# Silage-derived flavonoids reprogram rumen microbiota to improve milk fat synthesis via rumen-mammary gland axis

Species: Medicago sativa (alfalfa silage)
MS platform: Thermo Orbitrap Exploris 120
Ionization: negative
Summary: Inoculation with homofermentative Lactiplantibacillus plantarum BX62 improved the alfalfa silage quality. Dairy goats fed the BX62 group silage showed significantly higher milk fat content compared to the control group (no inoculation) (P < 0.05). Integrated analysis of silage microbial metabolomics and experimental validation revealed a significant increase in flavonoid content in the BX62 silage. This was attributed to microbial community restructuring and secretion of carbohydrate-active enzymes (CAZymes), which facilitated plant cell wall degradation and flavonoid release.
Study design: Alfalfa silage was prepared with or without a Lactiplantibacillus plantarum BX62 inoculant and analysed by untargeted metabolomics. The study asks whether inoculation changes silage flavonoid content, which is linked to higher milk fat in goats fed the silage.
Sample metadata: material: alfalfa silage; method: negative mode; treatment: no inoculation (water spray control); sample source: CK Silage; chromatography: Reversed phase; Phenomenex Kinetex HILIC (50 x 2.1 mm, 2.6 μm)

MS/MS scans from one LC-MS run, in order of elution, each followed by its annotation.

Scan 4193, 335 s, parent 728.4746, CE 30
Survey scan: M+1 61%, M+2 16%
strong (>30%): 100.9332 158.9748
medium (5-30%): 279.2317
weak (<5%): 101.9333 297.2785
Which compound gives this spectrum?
Not annotated.

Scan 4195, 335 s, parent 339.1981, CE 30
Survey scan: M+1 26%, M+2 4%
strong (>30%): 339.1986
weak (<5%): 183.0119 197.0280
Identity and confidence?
C19H31O3S-; most likely C19H32O3S as [M-H]-. No structure assigned. Likely class: Benzene and substituted derivatives.
Peak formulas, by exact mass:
- m/z 183.0119 C8H7O3S-
- m/z 339.1986 C19H31O3S- precursor

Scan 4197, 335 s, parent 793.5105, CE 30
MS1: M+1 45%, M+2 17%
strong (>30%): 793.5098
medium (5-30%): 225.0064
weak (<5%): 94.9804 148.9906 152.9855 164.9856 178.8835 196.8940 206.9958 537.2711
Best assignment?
[M-H]- of SQDG 32:0, C41H78O12S (rule-based lipid annotation). Only the total of carbons and double bonds is known.
Peak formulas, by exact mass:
- m/z 94.9804 CH3O3S-
- m/z 148.9906 C4H5O4S-
- m/z 152.9855 C3H5O5S-
- m/z 164.9856 C4H5O5S-
- m/z 206.9958 C6H7O6S-
- m/z 225.0064 C6H9O7S-
- m/z 537.2711 C25H45O10S-
- m/z 793.5098 C41H77O12S- precursor

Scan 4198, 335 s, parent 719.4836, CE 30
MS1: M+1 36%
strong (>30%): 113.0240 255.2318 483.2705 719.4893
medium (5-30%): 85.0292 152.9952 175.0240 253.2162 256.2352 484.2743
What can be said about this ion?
PG 16:0_16:1, C38H73O10P, [M-H]-; phosphatidylglycerol (or its isomer BMP) by its class-specific fragments.
Peak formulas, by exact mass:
- m/z 85.0292 C4H5O2-
- m/z 113.0240 C5H5O3-
- m/z 152.9952 C3H6O5P-
- m/z 175.0240 C6H7O6-
- m/z 253.2162 C16H29O2-
- m/z 255.2318 C16H31O2-
- m/z 483.2705 C22H44O9P-
- m/z 719.4893 C38H72O10P- precursor

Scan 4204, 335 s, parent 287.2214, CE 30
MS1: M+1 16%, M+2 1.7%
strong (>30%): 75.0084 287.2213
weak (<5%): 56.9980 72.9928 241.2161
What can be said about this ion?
Ion formula C16H31O4-; adduct and structure open. Likely class: Fatty Acyls. Possibly formed in the source.
Peak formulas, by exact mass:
- m/z 56.9980 C2HO2-
- m/z 72.9928 C2HO3-
- m/z 75.0084 C2H3O3-
- m/z 241.2161 C15H29O2- (loss of CH2O2)
- m/z 287.2213 C16H31O4- precursor

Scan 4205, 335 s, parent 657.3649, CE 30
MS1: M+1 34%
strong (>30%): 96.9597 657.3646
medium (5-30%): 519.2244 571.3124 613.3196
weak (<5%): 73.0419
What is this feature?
No annotation.

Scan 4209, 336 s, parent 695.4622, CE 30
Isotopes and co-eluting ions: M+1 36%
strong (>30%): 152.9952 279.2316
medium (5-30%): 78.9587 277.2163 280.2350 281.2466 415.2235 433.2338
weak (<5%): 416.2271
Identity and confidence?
[M-H]- of PA 18:2_18:2, C39H69O8P (rule-based lipid annotation).
Peak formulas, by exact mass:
- m/z 78.9587 O3P-
- m/z 152.9952 C3H6O5P-
- m/z 277.2163 C18H29O2-
- m/z 279.2316 C18H31O2-
- m/z 281.2466 C18H33O2-
- m/z 415.2235 C21H36O6P-
- m/z 433.2338 C21H38O7P-

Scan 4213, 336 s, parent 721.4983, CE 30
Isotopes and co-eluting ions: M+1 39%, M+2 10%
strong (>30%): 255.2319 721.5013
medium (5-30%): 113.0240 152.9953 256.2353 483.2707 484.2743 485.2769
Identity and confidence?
Lipid: PG 16:0_16:0 (C38H75O10P, [M-H]-).
Peak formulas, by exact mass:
- m/z 113.0240 C5H5O3-
- m/z 152.9953 C3H6O5P-
- m/z 255.2319 C16H31O2-
- m/z 483.2707 C22H44O9P-
- m/z 721.5013 C38H74O10P- precursor

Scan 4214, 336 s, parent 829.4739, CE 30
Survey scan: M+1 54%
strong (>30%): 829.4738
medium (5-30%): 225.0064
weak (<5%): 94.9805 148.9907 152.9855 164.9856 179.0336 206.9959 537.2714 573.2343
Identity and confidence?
Unknown.

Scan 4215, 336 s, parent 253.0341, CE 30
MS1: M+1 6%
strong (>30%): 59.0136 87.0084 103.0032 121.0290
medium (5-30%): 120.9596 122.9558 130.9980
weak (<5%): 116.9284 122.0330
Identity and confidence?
Ion formula C11H9O7-; adduct and structure open. Likely class: Benzene and substituted derivatives.
Peak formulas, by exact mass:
- m/z 59.0136 C2H3O2-
- m/z 87.0084 C3H3O3-
- m/z 103.0032 C3H3O4-
- m/z 121.0290 C7H5O2-
- m/z 130.9980 C4H3O5-

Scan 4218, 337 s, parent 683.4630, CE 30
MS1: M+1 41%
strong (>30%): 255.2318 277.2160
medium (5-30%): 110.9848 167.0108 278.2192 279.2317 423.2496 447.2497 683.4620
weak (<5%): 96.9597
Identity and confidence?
Level 3: C38H69O8P | [M-H]- | *OCC(COP(=O)(O)OC)O* with * = 2 chains, 34:3 in total or isomer. Sum composition; the individual chains are not resolved.
Peak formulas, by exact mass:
- m/z 110.9848 CH4O4P-
- m/z 167.0108 C4H8O5P-
- m/z 255.2318 C16H31O2-
- m/z 277.2160 C18H29O2-
- m/z 683.4620 C38H68O8P- precursor

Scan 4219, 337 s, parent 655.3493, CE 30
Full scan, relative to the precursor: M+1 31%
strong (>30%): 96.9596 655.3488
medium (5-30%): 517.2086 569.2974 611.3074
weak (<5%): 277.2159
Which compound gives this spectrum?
Not annotated.
